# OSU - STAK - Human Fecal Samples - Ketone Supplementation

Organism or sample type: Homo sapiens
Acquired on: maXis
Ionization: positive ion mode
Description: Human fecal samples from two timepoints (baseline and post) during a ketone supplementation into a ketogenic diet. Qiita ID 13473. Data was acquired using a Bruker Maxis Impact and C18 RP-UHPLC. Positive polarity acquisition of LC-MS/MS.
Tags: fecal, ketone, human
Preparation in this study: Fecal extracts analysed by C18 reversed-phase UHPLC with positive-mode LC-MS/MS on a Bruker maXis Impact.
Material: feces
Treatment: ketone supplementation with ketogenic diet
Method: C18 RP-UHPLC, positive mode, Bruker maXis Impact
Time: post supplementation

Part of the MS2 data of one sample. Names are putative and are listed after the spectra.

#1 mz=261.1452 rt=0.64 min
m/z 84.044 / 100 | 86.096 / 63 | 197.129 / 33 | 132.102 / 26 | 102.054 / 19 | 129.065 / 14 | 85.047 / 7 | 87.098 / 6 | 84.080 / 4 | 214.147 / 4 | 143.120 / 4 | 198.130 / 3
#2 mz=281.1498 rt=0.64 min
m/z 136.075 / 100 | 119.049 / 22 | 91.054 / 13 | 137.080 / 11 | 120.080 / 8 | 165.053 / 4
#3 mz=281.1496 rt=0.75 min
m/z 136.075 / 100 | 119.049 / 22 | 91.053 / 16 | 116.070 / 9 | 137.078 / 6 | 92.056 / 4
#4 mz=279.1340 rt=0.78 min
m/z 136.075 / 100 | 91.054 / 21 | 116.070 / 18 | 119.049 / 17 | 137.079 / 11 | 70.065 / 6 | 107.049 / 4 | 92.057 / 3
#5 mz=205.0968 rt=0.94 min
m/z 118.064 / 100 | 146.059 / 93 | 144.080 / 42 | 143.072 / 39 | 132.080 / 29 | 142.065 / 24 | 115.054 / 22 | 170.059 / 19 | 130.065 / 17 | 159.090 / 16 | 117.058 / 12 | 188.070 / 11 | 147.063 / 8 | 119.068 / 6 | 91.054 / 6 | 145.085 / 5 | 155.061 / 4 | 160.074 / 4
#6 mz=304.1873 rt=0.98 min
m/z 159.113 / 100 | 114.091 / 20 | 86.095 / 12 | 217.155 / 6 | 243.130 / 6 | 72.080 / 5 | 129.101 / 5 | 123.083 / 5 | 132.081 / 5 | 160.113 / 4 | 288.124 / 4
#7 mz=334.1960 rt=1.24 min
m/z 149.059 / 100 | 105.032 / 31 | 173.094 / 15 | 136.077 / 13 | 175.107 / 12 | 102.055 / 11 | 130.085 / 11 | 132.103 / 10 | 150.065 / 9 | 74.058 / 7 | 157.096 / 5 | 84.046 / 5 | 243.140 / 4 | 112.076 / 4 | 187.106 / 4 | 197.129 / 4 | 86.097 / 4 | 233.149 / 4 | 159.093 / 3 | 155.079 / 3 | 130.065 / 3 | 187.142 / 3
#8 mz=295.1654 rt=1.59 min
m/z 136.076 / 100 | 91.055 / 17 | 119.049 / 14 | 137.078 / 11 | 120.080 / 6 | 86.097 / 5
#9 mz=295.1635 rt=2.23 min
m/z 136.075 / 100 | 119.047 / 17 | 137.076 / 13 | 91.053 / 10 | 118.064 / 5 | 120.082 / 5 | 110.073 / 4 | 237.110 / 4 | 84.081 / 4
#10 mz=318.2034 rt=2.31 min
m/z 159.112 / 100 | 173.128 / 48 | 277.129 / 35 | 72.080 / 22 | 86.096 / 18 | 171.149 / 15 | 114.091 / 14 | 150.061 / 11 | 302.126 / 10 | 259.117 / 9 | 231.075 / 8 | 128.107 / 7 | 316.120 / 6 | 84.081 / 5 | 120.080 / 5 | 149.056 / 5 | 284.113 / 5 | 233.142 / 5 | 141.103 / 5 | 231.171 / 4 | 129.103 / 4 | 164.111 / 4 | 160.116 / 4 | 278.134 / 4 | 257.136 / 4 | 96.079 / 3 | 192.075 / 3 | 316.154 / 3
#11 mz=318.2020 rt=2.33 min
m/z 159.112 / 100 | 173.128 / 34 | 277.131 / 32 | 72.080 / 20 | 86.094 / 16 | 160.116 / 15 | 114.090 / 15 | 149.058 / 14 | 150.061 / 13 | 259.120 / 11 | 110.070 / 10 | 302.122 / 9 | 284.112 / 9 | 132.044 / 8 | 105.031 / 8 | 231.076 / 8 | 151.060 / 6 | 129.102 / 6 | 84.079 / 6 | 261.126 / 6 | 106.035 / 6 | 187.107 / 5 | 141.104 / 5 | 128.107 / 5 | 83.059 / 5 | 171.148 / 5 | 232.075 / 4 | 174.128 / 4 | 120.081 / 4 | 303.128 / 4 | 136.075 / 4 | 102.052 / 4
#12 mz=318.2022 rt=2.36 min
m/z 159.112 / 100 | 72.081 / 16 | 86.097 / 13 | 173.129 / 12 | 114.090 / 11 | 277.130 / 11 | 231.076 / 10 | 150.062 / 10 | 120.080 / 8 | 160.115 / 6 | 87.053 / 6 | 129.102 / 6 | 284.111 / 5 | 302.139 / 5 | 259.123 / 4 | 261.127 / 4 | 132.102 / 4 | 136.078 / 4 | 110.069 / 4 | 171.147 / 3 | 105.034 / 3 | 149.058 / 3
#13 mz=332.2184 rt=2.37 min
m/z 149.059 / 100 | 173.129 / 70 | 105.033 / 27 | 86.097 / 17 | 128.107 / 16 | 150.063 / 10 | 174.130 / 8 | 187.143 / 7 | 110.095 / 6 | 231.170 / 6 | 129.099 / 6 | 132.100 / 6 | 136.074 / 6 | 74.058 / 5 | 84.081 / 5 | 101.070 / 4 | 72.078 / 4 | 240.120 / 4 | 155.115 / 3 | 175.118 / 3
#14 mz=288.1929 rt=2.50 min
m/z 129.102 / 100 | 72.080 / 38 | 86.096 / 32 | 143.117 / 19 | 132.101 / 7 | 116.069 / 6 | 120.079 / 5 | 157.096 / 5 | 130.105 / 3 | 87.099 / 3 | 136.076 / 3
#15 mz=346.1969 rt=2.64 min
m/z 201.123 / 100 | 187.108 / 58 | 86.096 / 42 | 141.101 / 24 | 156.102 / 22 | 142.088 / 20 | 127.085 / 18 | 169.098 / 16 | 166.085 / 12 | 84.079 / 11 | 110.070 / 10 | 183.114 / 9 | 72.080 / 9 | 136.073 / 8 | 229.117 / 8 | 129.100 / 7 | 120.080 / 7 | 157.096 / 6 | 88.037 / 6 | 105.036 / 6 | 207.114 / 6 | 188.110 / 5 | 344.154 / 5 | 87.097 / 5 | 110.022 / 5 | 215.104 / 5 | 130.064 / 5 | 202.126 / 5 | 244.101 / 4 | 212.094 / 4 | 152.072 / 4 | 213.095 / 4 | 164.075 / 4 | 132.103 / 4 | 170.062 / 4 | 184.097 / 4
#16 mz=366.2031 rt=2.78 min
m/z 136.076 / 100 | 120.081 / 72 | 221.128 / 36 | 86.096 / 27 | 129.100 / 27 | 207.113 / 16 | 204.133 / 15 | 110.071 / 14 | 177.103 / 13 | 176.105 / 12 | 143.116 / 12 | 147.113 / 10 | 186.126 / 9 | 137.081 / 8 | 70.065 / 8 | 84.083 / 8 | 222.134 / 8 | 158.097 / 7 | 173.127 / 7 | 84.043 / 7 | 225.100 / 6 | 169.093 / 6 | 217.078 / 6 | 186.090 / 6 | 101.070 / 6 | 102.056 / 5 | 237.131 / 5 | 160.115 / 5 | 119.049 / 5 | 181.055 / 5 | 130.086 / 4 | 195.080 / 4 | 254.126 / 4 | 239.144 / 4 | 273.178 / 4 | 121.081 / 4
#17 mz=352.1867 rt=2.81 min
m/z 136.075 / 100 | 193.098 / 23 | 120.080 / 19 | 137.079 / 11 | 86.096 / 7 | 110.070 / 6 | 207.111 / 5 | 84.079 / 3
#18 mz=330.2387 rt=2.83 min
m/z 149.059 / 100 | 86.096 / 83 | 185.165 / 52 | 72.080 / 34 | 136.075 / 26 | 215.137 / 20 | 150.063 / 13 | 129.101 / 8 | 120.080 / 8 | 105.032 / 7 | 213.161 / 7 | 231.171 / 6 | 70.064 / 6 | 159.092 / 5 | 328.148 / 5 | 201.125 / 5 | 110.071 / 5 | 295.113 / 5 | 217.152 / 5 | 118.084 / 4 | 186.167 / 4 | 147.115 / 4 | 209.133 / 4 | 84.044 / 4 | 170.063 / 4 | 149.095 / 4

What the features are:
1 (261.1452): Likely formula C11H20N2O5 ([M+H]+, ion C11H21N2O5+). Class: Carboxylic acids and derivatives.
Peak formulas, by exact mass: m/z 132.102 C6H14NO2+; m/z 129.065 C5H9N2O2+; m/z 102.054 C4H8NO2+; m/z 86.096 C5H12N+; m/z 84.044 C4H6NO+
Possible structures for C11H20N2O5 [M+H]+ (probability): Glu-Leu, CC(C)CC(NC(=O)C(N)CCC(=O)O)C(=O)O (0.50); glutamylisoleucine, CCC(C)C(NC(=O)C(N)CCC(=O)O)C(=O)O (0.04); not listed (0.46)
2 (281.1498): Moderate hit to Tyrosyl-Valine, CC(C)C(NC(=O)C(N)Cc1ccc(O)cc1)C(=O)O; C14H20N2O4 as [M+H]+. The formula is firmer than the structure.
Peak formulas, by exact mass: m/z 165.053 C9H9O3+; m/z 136.075 C8H10NO+; m/z 119.049 C8H7O+; m/z 91.054 C7H7+
3 (281.1496): [M+H]+ of Tyrosyl-Valine (C14H20N2O4); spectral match. Oc1ccc(CC(N)C(=O)NC(C(=O)O)C(C)C)cc1.
Peak formulas, by exact mass: m/z 136.075 C8H10NO+ tyrosine immonium; m/z 119.049 C8H7O+; m/z 116.070 C5H10NO2+; m/z 91.053 C7H7+ benzyl/tropylium
4 (279.1340): [M+H]+ of tyrosyl-proline (C14H18N2O4); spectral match. NC(Cc1ccc(O)cc1)C(=O)N1CCCC1C(=O)O. Belongs to Organic acids and derivatives / Carboxylic acids and derivatives.
Peak formulas, by exact mass: m/z 136.075 C8H10NO+ tyrosine immonium; m/z 119.049 C8H7O+; m/z 116.070 C5H10NO2+; m/z 91.054 C7H7+ benzyl/tropylium; m/z 70.065 C4H8N+ pyrrolinium (proline/pyrrolidine immonium)
5 (205.0968): Neutral formula C11H12N2O2 ([M+H]+); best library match Tryptophan, SMILES NC(Cc1c[nH]c2ccccc12)C(=O)O.
Peak formulas, by exact mass: m/z 188.070 C11H10NO2+ (NH3 lost); m/z 170.059 C11H8NO+ (H2O + NH3 lost); m/z 146.059 C9H8NO+ (C2H5NO lost); m/z 144.080 C10H10N+ (CH3NO2 lost); m/z 143.072 C10H9N+•; m/z 142.065 C10H8N+ (CH5NO2 lost); m/z 132.080 C9H10N+ (C2H3NO2 lost); m/z 130.065 C9H8N+ indolylmethyl (quinolinium); m/z 118.064 C8H8N+ (C3H5NO2 lost); m/z 115.054 C9H7+ (C2H6N2O2 lost); m/z 91.054 C7H7+
6 (304.1873): Likely formula C13H25N3O5 ([M+H]+, ion C13H26N3O5+).
Peak formulas, by exact mass: m/z 217.155 C10H21N2O3+ (C3H5NO2 lost); m/z 159.113 C7H15N2O2+; m/z 114.091 C6H12NO+; m/z 72.080 C4H10N+
Possible structures for C13H25N3O5 [M+H]+ (probability): Ser-Val-Val, CC(C)C(NC(=O)C(NC(=O)C(N)CO)C(C)C)C(=O)O (0.38); not listed (0.62)
7 (334.1960): Not annotated.
8 (295.1654): H-Tyr-Leu-OH, CC(C)CC(NC(=O)C(N)Cc1ccc(O)cc1)C(=O)O or a close isomer (C15H22N2O4, [M+H]+). Class: Carboxylic acids and derivatives. Confidence 0.95.
Peak formulas, by exact mass: m/z 136.076 C8H10NO+; m/z 120.080 C8H10N+; m/z 119.049 C8H7O+; m/z 91.055 C7H7+; m/z 86.097 C5H12N+
Possible structures for C15H22N2O4 [M+H]+ (probability): H-Tyr-Leu-OH, CC(C)CC(NC(=O)C(N)Cc1ccc(O)cc1)C(=O)O (0.40); H-Tyr-Ile-OH, CCC(C)C(NC(=O)C(N)Cc1ccc(O)cc1)C(=O)O (0.09); not listed (0.51)
9 (295.1635): H-Tyr-Leu-OH, CC(C)CC(NC(=O)C(N)Cc1ccc(O)cc1)C(=O)O or a close isomer (C15H22N2O4, [M+H]+). Class: Carboxylic acids and derivatives. Confidence 0.95.
Peak formulas, by exact mass: m/z 237.110 C13H17O4+ (C2H6N2 lost); m/z 136.075 C8H10NO+; m/z 118.064 C8H8N+; m/z 84.081 C5H10N+
Possible structures for C15H22N2O4 [M+H]+ (probability): H-Tyr-Leu-OH, CC(C)CC(NC(=O)C(N)Cc1ccc(O)cc1)C(=O)O (0.40); H-Tyr-Ile-OH, CCC(C)C(NC(=O)C(N)Cc1ccc(O)cc1)C(=O)O (0.09); not listed (0.51)
10 (318.2034): Likely formula C14H27N3O5 ([M+H]+, ion C14H28N3O5+).
Peak formulas, by exact mass: m/z 173.128 C8H17N2O2+; m/z 171.149 C9H19N2O+; m/z 159.112 C7H15N2O2+; m/z 141.103 C7H13N2O+; m/z 129.103 C6H13N2O+; m/z 128.107 C7H14NO+; m/z 120.080 C8H10N+; m/z 114.091 C6H12NO+; m/z 86.096 C5H12N+; m/z 84.081 C5H10N+; m/z 72.080 C4H10N+
Possible structures for C14H27N3O5 [M+H]+ (probability): Ser-Val-Leu, CC(C)CC(NC(=O)C(NC(=O)C(N)CO)C(C)C)C(=O)O (0.08); Ser-Val-Ile, CCC(C)C(NC(=O)C(NC(=O)C(N)CO)C(C)C)C(=O)O (0.05); Ser-Leu-Val, CC(C)CC(NC(=O)C(N)CO)C(=O)NC(C(=O)O)C(C)C (0.03); not listed (0.84)
11 (318.2020): Likely formula C14H27N3O5 ([M+H]+, ion C14H28N3O5+). Confidence 0.95.
Peak formulas, by exact mass: m/z 187.107 C8H15N2O3+; m/z 173.128 C8H17N2O2+; m/z 171.148 C9H19N2O+; m/z 159.112 C7H15N2O2+; m/z 151.060 C5H11O5+; m/z 149.058 C7H7N3O+•; m/z 132.044 C8H6NO+; m/z 129.102 C6H13N2O+; m/z 128.107 C7H14NO+; m/z 120.081 C8H10N+; m/z 114.090 C6H12NO+; m/z 110.070 C5H8N3+; m/z 84.079 C5H10N+; m/z 72.080 C4H10N+
Possible structures for C14H27N3O5 [M+H]+ (probability): Ser-Val-Leu, CC(C)CC(NC(=O)C(NC(=O)C(N)CO)C(C)C)C(=O)O (0.08); Ser-Val-Ile, CCC(C)C(NC(=O)C(NC(=O)C(N)CO)C(C)C)C(=O)O (0.05); Ser-Leu-Val, CC(C)CC(NC(=O)C(N)CO)C(=O)NC(C(=O)O)C(C)C (0.03); not listed (0.84)
12 (318.2022): Likely formula C14H27N3O5 ([M+H]+, ion C14H28N3O5+). Class: Carboxylic acids and derivatives.
Peak formulas, by exact mass: m/z 159.112 C7H15N2O2+; m/z 129.102 C6H13N2O+; m/z 120.080 C8H10N+; m/z 114.090 C6H12NO+; m/z 86.097 C5H12N+; m/z 72.081 C4H10N+
Possible structures for C14H27N3O5 [M+H]+ (probability): Ser-Val-Leu, CC(C)CC(NC(=O)C(NC(=O)C(N)CO)C(C)C)C(=O)O (0.08); Ser-Val-Ile, CCC(C)C(NC(=O)C(NC(=O)C(N)CO)C(C)C)C(=O)O (0.05); Ser-Leu-Val, CC(C)CC(NC(=O)C(N)CO)C(=O)NC(C(=O)O)C(C)C (0.03); not listed (0.84)
13 (332.2184): Likely formula C15H29N3O5 ([M+H]+, ion C15H30N3O5+). Confidence 0.97.
Peak formulas, by exact mass: m/z 231.170 C11H23N2O3+; m/z 187.143 C9H19N2O2+; m/z 149.059 C9H9O2+; m/z 128.107 C7H14NO+; m/z 110.095 C7H12N+; m/z 105.033 C7H5O+; m/z 101.070 C4H9N2O+; m/z 84.081 C5H10N+
Possible structures for C15H29N3O5 [M+H]+ (probability): Thr-Val-Ile, CCC(C)C(NC(=O)C(NC(=O)C(N)C(C)O)C(C)C)C(=O)O (0.09); Thr-Val-Leu, CC(C)CC(NC(=O)C(NC(=O)C(N)C(C)O)C(C)C)C(=O)O (0.04); not listed (0.87)
14 (288.1929): Likely formula C13H25N3O4 ([M+H]+, ion C13H26N3O4+). Class: Carboxylic acids and derivatives. Confidence 0.98.
Peak formulas, by exact mass: m/z 157.096 C7H13N2O2+; m/z 143.117 C7H15N2O+; m/z 132.101 C6H14NO2+; m/z 129.102 C6H13N2O+; m/z 86.096 C5H12N+; m/z 72.080 C4H10N+
Possible structures for C13H25N3O4 [M+H]+ (probability): Gly-Val-Leu, CC(C)CC(NC(=O)C(NC(=O)CN)C(C)C)C(=O)O (0.32); Gly-Val-Ile, CCC(C)C(NC(=O)C(NC(=O)CN)C(C)C)C(=O)O (0.07); not listed (0.61)
15 (346.1969): Likely formula C15H27N3O6 ([M+H]+, ion C15H28N3O6+).
Peak formulas, by exact mass: m/z 229.117 C10H17N2O4+; m/z 201.123 C9H17N2O3+; m/z 187.108 C8H15N2O3+; m/z 166.085 C9H12NO2+; m/z 157.096 C7H13N2O2+; m/z 156.102 C8H14NO2+; m/z 141.101 C7H13N2O+; m/z 130.064 C9H8N+; m/z 120.080 C8H10N+; m/z 110.070 C5H8N3+; m/z 110.022 C5H4NO2+; m/z 86.096 C5H12N+; m/z 72.080 C4H10N+
16 (366.2031): Likely formula C18H27N3O5 ([M+H]+, ion C18H28N3O5+). Confidence 0.95.
Peak formulas, by exact mass: m/z 221.128 C12H17N2O2+; m/z 204.133 C8H18N3O3+; m/z 195.080 C14H11O+; m/z 173.127 C8H17N2O2+; m/z 147.113 C6H15N2O2+; m/z 136.076 C8H10NO+; m/z 130.086 C6H12NO2+; m/z 120.081 C8H10N+; m/z 119.049 C8H7O+; m/z 110.071 C5H8N3+; m/z 101.070 C4H9N2O+; m/z 86.096 C5H12N+; m/z 70.065 C4H8N+
17 (352.1867): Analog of H-Tyr-Leu-OH (CC(C)CC(NC(=O)C(N)Cc1ccc(O)cc1)C(=O)O); mass difference +57.0215, +C2H3NO. 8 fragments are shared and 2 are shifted. Likely C17H25N3O5, observed as [M+H]+. The scaffold is a hypothesis.
Peak formulas, by exact mass: m/z 136.075 C8H10NO+; m/z 120.080 C8H10N+; m/z 86.096 C5H12N+
18 (330.2387): Likely formula C16H31N3O4 ([M+H]+, ion C16H32N3O4+).
Peak formulas, by exact mass: m/z 231.171 C11H23N2O3+ (C5H9NO lost); m/z 185.165 C10H21N2O+; m/z 149.059 C9H9O2+; m/z 136.075 C8H10NO+; m/z 120.080 C8H10N+; m/z 110.071 C5H8N3+; m/z 86.096 C5H12N+; m/z 72.080 C4H10N+; m/z 70.064 C4H8N+
Possible structures for C16H31N3O4 [M+H]+ (probability): Leu-Val-Val, CC(C)CC(N)C(=O)NC(C(=O)NC(C(=O)O)C(C)C)C(C)C (0.07); Ile-Val-Val, CCC(C)C(N)C(=O)NC(C(=O)NC(C(=O)O)C(C)C)C(C)C (0.05); Val-Leu-Val, CC(C)CC(NC(=O)C(N)C(C)C)C(=O)NC(C(=O)O)C(C)C (0.05); not listed (0.83)
